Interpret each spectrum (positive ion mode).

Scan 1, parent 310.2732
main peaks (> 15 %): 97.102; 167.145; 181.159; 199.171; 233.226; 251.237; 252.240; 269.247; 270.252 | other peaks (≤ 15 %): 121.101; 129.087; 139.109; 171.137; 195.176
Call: Composition C19H36NO2+; not identified further. Confidence 0.98. RT 7.5 min.
Assigned peaks: m/z 121.101 C9H13+; m/z 171.137 C10H19O2+; m/z 181.159 C12H21O+; m/z 233.226 C17H29+; m/z 251.237 C17H31O+; m/z 269.247 C17H33O2+

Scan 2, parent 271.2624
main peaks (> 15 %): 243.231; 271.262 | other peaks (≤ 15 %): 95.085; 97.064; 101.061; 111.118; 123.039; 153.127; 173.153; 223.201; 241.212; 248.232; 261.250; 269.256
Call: C17H35O2+; most likely C17H34O2 as [M+H]+. No structure assigned. Confidence 0.96. RT 8.5 min.
Assigned peaks: m/z 95.085 C7H11+; m/z 97.064 C6H9O+; m/z 173.153 C10H21O2+; m/z 243.231 C15H31O2+; m/z 271.262 C17H35O2+ precursor
Structure candidates for C17H34O2 [M+H]+, most likely first: Ethyl pentadecanoate, CCCCCCCCCCCCCCC(=O)OCC: 0.46; not listed: 0.54

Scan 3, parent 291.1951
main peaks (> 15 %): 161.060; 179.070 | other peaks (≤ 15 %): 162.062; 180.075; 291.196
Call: Octinoxate, CCCCC(CC)COC(=O)C=Cc1ccc(OC)cc1; C18H26O3, [M+H]+. No standard was run. Confidence 0.99. RT 7.3 min.
Assigned peaks: m/z 161.060 C10H9O2+ (piece *C(=O)C=Cc1ccc(OC)cc1); m/z 179.070 C10H11O3+ (piece *OC(=O)C=Cc1ccc(OC)cc1); m/z 291.196 C18H27O3+ precursor
Structure candidates for C18H26O3 [M+H]+, most likely first: Octinoxate, CCCCC(CC)COC(=O)C=Cc1ccc(OC)cc1: 0.99; not listed: 0.01

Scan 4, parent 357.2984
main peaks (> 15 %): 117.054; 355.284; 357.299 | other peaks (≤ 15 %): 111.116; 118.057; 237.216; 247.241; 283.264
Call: C21H41O4+; most likely C21H40O4 as [M+H]+. No structure assigned. Confidence 0.92. RT 6.8 min.
Assigned peaks: m/z 117.054 C5H9O3+; m/z 357.299 C21H41O4+ precursor

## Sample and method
Species: Homo sapiens
Instrument: maXis
Study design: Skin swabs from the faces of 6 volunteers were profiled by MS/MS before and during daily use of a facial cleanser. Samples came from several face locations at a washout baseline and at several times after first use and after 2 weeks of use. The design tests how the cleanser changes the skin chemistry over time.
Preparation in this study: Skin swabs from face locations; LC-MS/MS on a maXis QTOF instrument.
Sample: material: facial skin swab; time: day 1, 8 hours after first use; treatment: Colgate facial cleanser
Dataset: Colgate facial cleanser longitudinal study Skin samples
